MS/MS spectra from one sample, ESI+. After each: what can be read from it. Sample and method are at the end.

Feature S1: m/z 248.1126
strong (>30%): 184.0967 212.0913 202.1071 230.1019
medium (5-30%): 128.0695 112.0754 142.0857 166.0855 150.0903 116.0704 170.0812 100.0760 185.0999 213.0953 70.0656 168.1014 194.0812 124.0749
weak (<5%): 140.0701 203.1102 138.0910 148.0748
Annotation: The ion is C10H18NO6+. (p = 1.00). It comes off at 17 s.
Annotated peaks: 230.1019 = C10H16NO5+; 212.0913 = C10H14NO4+; 202.1071 = C9H16NO4+; 194.0812 = C10H12NO3+; 184.0967 = C9H14NO3+; 170.0812 = C8H12NO3+; 168.1014 = C9H14NO2+; 166.0855 = C9H12NO2+; 150.0903 = C9H12NO+; 148.0748 = C9H10NO+; 142.0857 = C7H12NO2+; 140.0701 = C7H10NO2+; 138.0910 = C8H12NO+; 128.0695 = C6H10NO2+; 124.0749 = C7H10NO+; 116.0704 = C5H10NO2+; 112.0754 = C6H10NO+; 100.0760 = C5H10NO+; 70.0656 = C4H8N+

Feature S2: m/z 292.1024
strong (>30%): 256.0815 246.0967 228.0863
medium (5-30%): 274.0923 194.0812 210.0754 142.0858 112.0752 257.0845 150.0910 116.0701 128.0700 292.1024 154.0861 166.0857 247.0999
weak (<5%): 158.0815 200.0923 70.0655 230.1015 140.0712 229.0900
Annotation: The ion is C11H18NO8+. (p = 1.00). It comes off at 19 s.
Annotated peaks: 292.1024 = C11H18NO8+ (precursor); 274.0923 = C11H16NO7+; 256.0815 = C11H14NO6+; 246.0967 = C10H16NO6+; 230.1015 = C10H16NO5+; 228.0863 = C10H14NO5+; 210.0754 = C10H12NO4+; 200.0923 = C9H14NO4+; 194.0812 = C10H12NO3+; 166.0857 = C9H12NO2+; 158.0815 = C7H12NO3+; 154.0861 = C8H12NO2+; 150.0910 = C9H12NO+; 142.0858 = C7H12NO2+; 140.0712 = C7H10NO2+; 128.0700 = C6H10NO2+; 116.0701 = C5H10NO2+; 112.0752 = C6H10NO+; 70.0655 = C4H8N+

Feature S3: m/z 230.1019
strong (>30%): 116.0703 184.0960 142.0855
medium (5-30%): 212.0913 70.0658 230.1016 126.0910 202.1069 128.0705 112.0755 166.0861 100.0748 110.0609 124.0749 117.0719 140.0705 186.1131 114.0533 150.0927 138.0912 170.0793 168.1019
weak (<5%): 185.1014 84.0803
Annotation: The ion is C10H16NO5+. (p = 0.99) Possibly an in-source product of S1. It comes off at 19 s.
Annotated peaks: 230.1016 = C10H16NO5+ (precursor); 212.0913 = C10H14NO4+; 202.1069 = C9H16NO4+; 186.1131 = C9H16NO3+; 184.0960 = C9H14NO3+; 168.1019 = C9H14NO2+; 166.0861 = C9H12NO2+; 142.0855 = C7H12NO2+; 140.0705 = C7H10NO2+; 138.0912 = C8H12NO+; 128.0705 = C6H10NO2+; 126.0910 = C7H12NO+; 124.0749 = C7H10NO+; 116.0703 = C5H10NO2+; 112.0755 = C6H10NO+; 110.0609 = C6H8NO+; 100.0748 = C5H10NO+; 84.0803 = C5H10N+; 70.0658 = C4H8N+

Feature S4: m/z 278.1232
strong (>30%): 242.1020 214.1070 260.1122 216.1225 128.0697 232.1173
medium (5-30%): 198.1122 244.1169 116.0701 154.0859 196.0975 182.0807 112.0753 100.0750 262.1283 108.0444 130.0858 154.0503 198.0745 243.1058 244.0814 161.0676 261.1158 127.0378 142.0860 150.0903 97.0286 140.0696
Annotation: Ion C11H20NO7+, likely [M+H]+ of C11H19NO7; structure open. (p = 0.98). It comes off at 19 s.
Ranked candidates for C11H19NO7 [M+H]+: O=C(CN1CCCC1C(=O)O)C(O)C(O)C(O)CO, p=25%; O=C(O)C1CCCN1CC1(O)OCC(O)C(O)C1O, p=12%; N-(1-Deoxy-1-fructosyl)proline, O=C(O)C1CCCN1CC1(O)OC(CO)C(O)C1O, p=7%; O=C(O)C1CCCN1C1C(O)OC(CO)C(O)C1O, p=5%; something else, p=51%
Annotated peaks: 260.1122 = C11H18NO6+; 244.0814 = C10H14NO6+; 242.1020 = C11H16NO5+; 232.1173 = C10H18NO5+; 216.1225 = C10H18NO4+; 214.1070 = C10H16NO4+; 198.1122 = C10H16NO3+; 196.0975 = C10H14NO3+; 182.0807 = C9H12NO3+; 154.0859 = C8H12NO2+; 150.0903 = C9H12NO+; 142.0860 = C7H12NO2+; 140.0696 = C7H10NO2+; 130.0858 = C6H12NO2+; 128.0697 = C6H10NO2+; 127.0378 = C6H7O3+; 116.0701 = C5H10NO2+; 112.0753 = C6H10NO+; 108.0444 = C6H6NO+; 100.0750 = C5H10NO+; 97.0286 = C5H5O2+

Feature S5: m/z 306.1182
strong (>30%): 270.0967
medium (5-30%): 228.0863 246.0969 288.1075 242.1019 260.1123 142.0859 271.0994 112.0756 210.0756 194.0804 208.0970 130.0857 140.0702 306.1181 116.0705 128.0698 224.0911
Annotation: The ion is C12H20NO8+. (p = 1.00). It comes off at 21 s.
Annotated peaks: 306.1181 = C12H20NO8+ (precursor); 288.1075 = C12H18NO7+; 270.0967 = C12H16NO6+; 260.1123 = C11H18NO6+; 246.0969 = C10H16NO6+; 242.1019 = C11H16NO5+; 228.0863 = C10H14NO5+; 224.0911 = C11H14NO4+; 210.0756 = C10H12NO4+; 208.0970 = C11H14NO3+; 194.0804 = C10H12NO3+; 142.0859 = C7H12NO2+; 140.0702 = C7H10NO2+; 130.0857 = C6H12NO2+; 128.0698 = C6H10NO2+; 116.0705 = C5H10NO2+; 112.0756 = C6H10NO+

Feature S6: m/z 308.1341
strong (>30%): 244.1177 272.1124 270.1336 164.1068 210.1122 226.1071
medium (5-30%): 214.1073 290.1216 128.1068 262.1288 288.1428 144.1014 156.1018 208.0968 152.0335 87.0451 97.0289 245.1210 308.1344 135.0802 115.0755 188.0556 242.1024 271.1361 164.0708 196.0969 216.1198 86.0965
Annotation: Ion C12H22NO8+, likely [M+H]+ of C12H21NO8; structure open. (p = 0.95). It comes off at 26 s.
Ranked candidates for C12H21NO8 [M+H]+: CC(C)CC(NC(=O)C1OC(O)C(O)C(O)C1O)C(=O)O (in silico), p=17%; CC(C)CC(NC(=O)C(O)C(O)C(O)C(O)C=O)C(=O)O (in silico), p=4%; something else, p=79%
Annotated peaks: 308.1344 = C12H22NO8+ (precursor); 290.1216 = C12H20NO7+; 272.1124 = C12H18NO6+; 262.1288 = C11H20NO6+; 244.1177 = C11H18NO5+; 242.1024 = C11H16NO5+; 226.1071 = C11H16NO4+; 214.1073 = C10H16NO4+; 210.1122 = C11H16NO3+; 208.0968 = C11H14NO3+; 196.0969 = C10H14NO3+; 188.0556 = C7H10NO5+; 164.1068 = C10H14NO+; 164.0708 = C9H10NO2+; 156.1018 = C8H14NO2+; 152.0335 = C7H6NO3+; 144.1014 = C7H14NO2+; 135.0802 = C9H11O+; 128.1068 = C7H14NO+; 115.0755 = C6H11O2+; 97.0289 = C5H5O2+; 86.0965 = C5H12N+

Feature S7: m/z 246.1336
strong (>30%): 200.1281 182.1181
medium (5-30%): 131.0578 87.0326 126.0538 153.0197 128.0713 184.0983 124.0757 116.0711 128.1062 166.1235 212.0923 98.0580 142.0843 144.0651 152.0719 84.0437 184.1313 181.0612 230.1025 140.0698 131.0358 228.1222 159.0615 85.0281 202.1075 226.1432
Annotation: Ion C11H20NO5+, likely [M+H]+ of C11H19NO5; structure open. (p = 0.82). It comes off at 27 s.
Ranked candidates for C11H19NO5 [M+H]+: CC(C)CC(C(=O)O)N1CC(O)CC1C(=O)O, p=31%; something else, p=69%
Annotated peaks: 230.1025 = C10H16NO5+; 228.1222 = C11H18NO4+; 212.0923 = C10H14NO4+; 202.1075 = C9H16NO4+; 200.1281 = C10H18NO3+; 182.1181 = C10H16NO2+; 166.1235 = C10H16NO+; 144.0651 = C6H10NO3+; 140.0698 = C7H10NO2+; 128.1062 = C7H14NO+; 128.0713 = C6H10NO2+; 126.0538 = C6H8NO2+; 124.0757 = C7H10NO+; 116.0711 = C5H10NO2+; 85.0281 = C4H5O2+; 84.0437 = C4H6NO+

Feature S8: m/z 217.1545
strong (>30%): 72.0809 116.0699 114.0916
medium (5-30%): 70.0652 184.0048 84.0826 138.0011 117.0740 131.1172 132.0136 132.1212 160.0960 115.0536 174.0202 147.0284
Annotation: Ion C10H21N2O3+, likely [M+H]+ of C10H20N2O3; structure open. Class: Carboxylic acids and derivatives. (p = 0.93). It comes off at 29 s.
Ranked candidates for C10H20N2O3 [M+H]+: Valylvaline, CC(C)C(N)C(=O)NC(C(=O)O)C(C)C, p=16%; something else, p=84%
Annotated peaks: 160.0960 = C7H14NO3+; 131.1172 = C6H15N2O+; 116.0699 = C5H10NO2+; 115.0536 = C9H7+; 114.0916 = C6H12NO+; 72.0809 = C4H10N+; 70.0652 = C4H8N+

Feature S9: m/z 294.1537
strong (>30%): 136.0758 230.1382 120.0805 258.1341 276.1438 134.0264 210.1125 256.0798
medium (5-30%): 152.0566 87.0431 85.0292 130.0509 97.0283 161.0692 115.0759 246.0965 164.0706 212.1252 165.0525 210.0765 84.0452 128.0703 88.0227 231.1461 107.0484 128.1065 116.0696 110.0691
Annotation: Ion C12H24NO7+, likely [M+H]+ of C12H23NO7; structure open. (p = 0.96). It comes off at 29 s.
Annotated peaks: 276.1438 = C12H22NO6+; 258.1341 = C12H20NO5+; 246.0965 = C10H16NO6+; 230.1382 = C11H20NO4+; 210.1125 = C11H16NO3+; 210.0765 = C10H12NO4+; 164.0706 = C9H10NO2+; 136.0758 = C8H10NO+; 128.1065 = C7H14NO+; 128.0703 = C6H10NO2+; 120.0805 = C8H10N+; 116.0696 = C5H10NO2+; 115.0759 = C6H11O2+; 107.0484 = C7H7O+; 97.0283 = C5H5O2+; 87.0431 = C4H7O2+; 85.0292 = C4H5O2+; 84.0452 = C4H6NO+

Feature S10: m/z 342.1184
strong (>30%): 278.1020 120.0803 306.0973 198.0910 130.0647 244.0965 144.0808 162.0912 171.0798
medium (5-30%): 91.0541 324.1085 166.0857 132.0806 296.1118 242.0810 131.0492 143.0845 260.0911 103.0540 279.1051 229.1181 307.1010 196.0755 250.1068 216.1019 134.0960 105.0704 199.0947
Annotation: Ion C15H20NO8+, likely [M+H]+ of C15H19NO8; structure open. (p = 0.99). It comes off at 30 s.
Ranked candidates for C15H19NO8 [M+H]+: O=C(O)C(Cc1ccccc1)NCC(=O)C(O)C(O)C(O)C(=O)O, p=13%; O=C(O)C(Cc1ccccc1)NC(=O)C1OC(O)C(O)C(O)C1O (in silico), p=11%; something else, p=76%
Annotated peaks: 324.1085 = C15H18NO7+; 306.0973 = C15H16NO6+; 296.1118 = C14H18NO6+; 278.1020 = C14H16NO5+; 260.0911 = C14H14NO4+; 250.1068 = C13H16NO4+; 244.0965 = C14H14NO3+; 242.0810 = C14H12NO3+; 216.1019 = C13H14NO2+; 198.0910 = C13H12NO+; 196.0755 = C13H10NO+; 171.0798 = C12H11O+; 166.0857 = C9H12NO2+; 162.0912 = C10H12NO+; 144.0808 = C10H10N+; 143.0845 = C11H11+; 134.0960 = C9H12N+; 132.0806 = C9H10N+; 131.0492 = C9H7O+; 130.0647 = C9H8N+; 120.0803 = C8H10N+; 105.0704 = C8H9+; 103.0540 = C8H7+; 91.0541 = C7H7+

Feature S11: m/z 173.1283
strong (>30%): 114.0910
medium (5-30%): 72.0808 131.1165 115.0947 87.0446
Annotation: [M+H]+ of C8H16N2O2. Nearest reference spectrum N-(4-acetamidobutyl)acetamide, CC(=O)NCCCCNC(C)=O; the fit is partial, so an isomer is as likely. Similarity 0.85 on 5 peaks. It comes off at 30 s.
Annotated peaks: 114.0910 = C6H12NO+; 72.0808 = C4H10N+

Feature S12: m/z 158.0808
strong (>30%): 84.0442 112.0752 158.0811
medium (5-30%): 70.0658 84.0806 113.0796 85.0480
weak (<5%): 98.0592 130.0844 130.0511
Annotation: The ion is C7H12NO3+. (p = 1.00). It comes off at 35 s.
Annotated peaks: 158.0811 = C7H12NO3+ (precursor); 112.0752 = C6H10NO+; 98.0592 = C5H8NO+; 84.0806 = C5H10N+; 84.0442 = C4H6NO+; 70.0658 = C4H8N+

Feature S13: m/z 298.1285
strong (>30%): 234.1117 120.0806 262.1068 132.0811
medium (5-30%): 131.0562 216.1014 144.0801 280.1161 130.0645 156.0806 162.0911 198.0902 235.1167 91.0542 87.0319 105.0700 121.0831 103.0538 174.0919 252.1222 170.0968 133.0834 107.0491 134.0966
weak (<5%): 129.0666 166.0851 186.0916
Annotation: Ion C14H20NO6+, likely [M+H]+ of C14H19NO6; structure open. (p = 0.99). It comes off at 35 s.
Ranked candidates for C14H19NO6 [M+H]+: O=C(O)C(Cc1ccccc1)NCC1(O)OCC(O)C1O, p=28%; O=CC(NC(Cc1ccccc1)C(=O)O)C(O)C(O)CO (in silico), p=5%; O=C(O)C(Cc1ccccc1)N=CC(O)C(O)C(O)CO (in silico), p=3%; something else, p=64%
Annotated peaks: 280.1161 = C14H18NO5+; 262.1068 = C14H16NO4+; 252.1222 = C13H18NO4+; 234.1117 = C13H16NO3+; 216.1014 = C13H14NO2+; 198.0902 = C13H12NO+; 186.0916 = C12H12NO+; 174.0919 = C11H12NO+; 170.0968 = C12H12N+; 166.0851 = C9H12NO2+; 162.0911 = C10H12NO+; 156.0806 = C11H10N+; 144.0801 = C10H10N+; 134.0966 = C9H12N+; 132.0811 = C9H10N+; 130.0645 = C9H8N+; 120.0806 = C8H10N+; 107.0491 = C7H7O+; 105.0700 = C8H9+; 103.0538 = C8H7+; 91.0542 = C7H7+

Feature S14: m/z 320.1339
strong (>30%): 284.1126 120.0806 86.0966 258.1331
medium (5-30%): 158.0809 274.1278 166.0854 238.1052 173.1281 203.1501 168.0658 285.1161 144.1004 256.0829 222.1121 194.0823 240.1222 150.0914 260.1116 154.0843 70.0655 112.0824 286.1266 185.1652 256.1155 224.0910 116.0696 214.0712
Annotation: C13H22NO8+ fits the precursor and fragments; [M+H]+ of C13H21NO8. Structure not assigned. It comes off at 35 s.
Annotated peaks: 284.1126 = C13H18NO6+; 274.1278 = C12H20NO6+; 260.1116 = C11H18NO6+; 258.1331 = C12H20NO5+; 240.1222 = C12H18NO4+; 224.0910 = C11H14NO4+; 222.1121 = C12H16NO3+; 214.0712 = C9H12NO5+; 168.0658 = C8H10NO3+; 166.0854 = C9H12NO2+; 158.0809 = C7H12NO3+; 150.0914 = C9H12NO+; 120.0806 = C8H10N+; 116.0696 = C5H10NO2+; 86.0966 = C5H12N+; 70.0655 = C4H8N+

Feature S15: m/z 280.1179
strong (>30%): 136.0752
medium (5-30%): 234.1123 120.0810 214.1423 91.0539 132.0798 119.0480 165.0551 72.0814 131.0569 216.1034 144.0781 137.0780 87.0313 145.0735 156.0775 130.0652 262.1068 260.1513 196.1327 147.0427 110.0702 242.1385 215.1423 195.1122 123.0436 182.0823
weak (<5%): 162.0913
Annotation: The ion is C14H18NO5+. (p = 0.92) Possibly an in-source product of S13. It comes off at 38 s.
Annotated peaks: 262.1068 = C14H16NO4+; 234.1123 = C13H16NO3+; 196.1327 = C11H18NO2+; 165.0551 = C9H9O3+; 162.0913 = C10H12NO+; 136.0752 = C8H10NO+; 132.0798 = C9H10N+; 130.0652 = C9H8N+; 123.0436 = C7H7O2+; 120.0810 = C8H10N+; 119.0480 = C8H7O+; 91.0539 = C7H7+; 72.0814 = C4H10N+

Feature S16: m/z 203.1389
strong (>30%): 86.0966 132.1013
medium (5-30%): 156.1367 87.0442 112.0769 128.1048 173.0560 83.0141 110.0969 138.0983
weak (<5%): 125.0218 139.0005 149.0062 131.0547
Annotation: Ion C9H19N2O3+, likely [M+H]+ of C9H18N2O3; structure open. (p = 0.97). It comes off at 40 s.
Ranked candidates for C9H18N2O3 [M+H]+: Ala-Ile, CCC(C)C(NC(=O)C(C)N)C(=O)O, p=30%; Ala-Leu, CC(C)CC(NC(=O)C(C)N)C(=O)O, p=7%; H-Beta-Ala-Leu-OH, CC(C)CC(NC(=O)CCN)C(=O)O, p=5%; something else, p=58%
Annotated peaks: 132.1013 = C6H14NO2+; 110.0969 = C7H12N+; 87.0442 = C4H7O2+; 86.0966 = C5H12N+

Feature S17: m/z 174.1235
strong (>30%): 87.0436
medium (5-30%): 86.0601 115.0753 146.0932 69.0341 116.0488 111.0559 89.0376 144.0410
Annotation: Ion C7H16N3O2+, likely [M+H]+ of C7H15N3O2; structure open. Class: Carboxylic acids and derivatives. (p = 0.97). It comes off at 43 s.
Annotated peaks: 146.0932 = C5H12N3O2+; 115.0753 = C6H11O2+; 111.0559 = C5H7N2O+; 87.0436 = C4H7O2+; 86.0601 = C4H8NO+; 69.0341 = C4H5O+

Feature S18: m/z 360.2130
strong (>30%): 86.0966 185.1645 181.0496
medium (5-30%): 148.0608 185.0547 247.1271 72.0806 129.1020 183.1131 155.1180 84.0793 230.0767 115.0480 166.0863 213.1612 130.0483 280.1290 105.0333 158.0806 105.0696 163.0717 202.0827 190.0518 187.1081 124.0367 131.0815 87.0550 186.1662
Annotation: Ion C16H30N3O6+, likely [M+H]+ of C16H29N3O6; structure open. (p = 0.92). It comes off at 43 s.
Annotated peaks: 280.1290 = C13H18N3O4+; 247.1271 = C10H19N2O5+; 230.0767 = C8H12N3O5+; 202.0827 = C7H12N3O4+; 187.1081 = C8H15N2O3+; 185.1645 = C10H21N2O+; 185.0547 = C7H9N2O4+; 183.1131 = C9H15N2O2+; 181.0496 = C9H9O4+; 166.0863 = C9H12NO2+; 163.0717 = C5H11N2O4+; 158.0806 = C7H12NO3+; 155.1180 = C8H15N2O+; 148.0608 = C5H10NO4+; 131.0815 = C5H11N2O2+; 129.1020 = C6H13N2O+; 105.0696 = C8H9+; 105.0333 = C7H5O+; 87.0550 = C3H7N2O+; 86.0966 = C5H12N+; 72.0806 = C4H10N+

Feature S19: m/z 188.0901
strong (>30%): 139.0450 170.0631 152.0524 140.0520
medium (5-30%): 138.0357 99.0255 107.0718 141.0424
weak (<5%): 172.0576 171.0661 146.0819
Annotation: Unassigned. It comes off at 52 s.

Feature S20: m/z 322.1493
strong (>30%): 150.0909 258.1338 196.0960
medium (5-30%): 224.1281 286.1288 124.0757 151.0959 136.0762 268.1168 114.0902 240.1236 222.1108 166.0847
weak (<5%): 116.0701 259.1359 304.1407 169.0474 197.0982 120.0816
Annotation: Ion C13H24NO8+, likely [M+H]+ of C13H23NO8; structure open. (p = 0.95). It comes off at 54 s.
Annotated peaks: 286.1288 = C13H20NO6+; 268.1168 = C13H18NO5+; 258.1338 = C12H20NO5+; 240.1236 = C12H18NO4+; 224.1281 = C12H18NO3+; 222.1108 = C12H16NO3+; 196.0960 = C10H14NO3+; 150.0909 = C9H12NO+; 136.0762 = C8H10NO+; 124.0757 = C7H10NO+; 120.0816 = C8H10N+; 116.0701 = C5H10NO2+; 114.0902 = C6H12NO+

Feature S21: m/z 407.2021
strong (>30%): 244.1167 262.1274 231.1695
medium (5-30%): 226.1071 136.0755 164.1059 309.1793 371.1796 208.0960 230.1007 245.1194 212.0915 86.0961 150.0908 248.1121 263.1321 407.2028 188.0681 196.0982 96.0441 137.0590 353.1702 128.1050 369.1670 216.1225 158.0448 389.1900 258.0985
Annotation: Ion C17H31N2O9+, likely [M+H]+ of C17H30N2O9; structure open. (p = 0.98). It comes off at 55 s.
Annotated peaks: 407.2028 = C17H31N2O9+ (precursor); 389.1900 = C17H29N2O8+; 371.1796 = C17H27N2O7+; 353.1702 = C17H25N2O6+; 309.1793 = C16H25N2O4+; 262.1274 = C11H20NO6+; 258.0985 = C11H16NO6+; 248.1121 = C10H18NO6+; 244.1167 = C11H18NO5+; 231.1695 = C11H23N2O3+; 230.1007 = C10H16NO5+; 226.1071 = C11H16NO4+; 216.1225 = C10H18NO4+; 212.0915 = C10H14NO4+; 208.0960 = C11H14NO3+; 164.1059 = C10H14NO+; 158.0448 = C6H8NO4+; 150.0908 = C9H12NO+; 137.0590 = C8H9O2+; 136.0755 = C8H10NO+; 96.0441 = C5H6NO+; 86.0961 = C5H12N+

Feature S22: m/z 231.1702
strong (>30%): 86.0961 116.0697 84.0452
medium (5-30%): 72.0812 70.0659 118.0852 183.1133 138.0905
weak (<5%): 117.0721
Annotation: The ion is C11H23N2O3+. (p = 1.00) Co-elutes with S21, which gives this ion as a fragment: possibly formed in the source. It comes off at 57 s.
Annotated peaks: 183.1133 = C9H15N2O2+; 138.0905 = C8H12NO+; 118.0852 = C5H12NO2+; 116.0697 = C5H10NO2+; 86.0961 = C5H12N+; 84.0452 = C4H6NO+; 72.0812 = C4H10N+; 70.0659 = C4H8N+

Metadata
Source given for the study: food metagenome
MS platform: maXis
Sample metadata: method: C18 reverse phase UHPLC, ESI positive, Bruker maXis impact HD; food category: beverage_alcoholic; setting: liquid; extract: ethanol-water (9:1); material: beverage
Project: GFOP - Food - Beverage - Data set 1
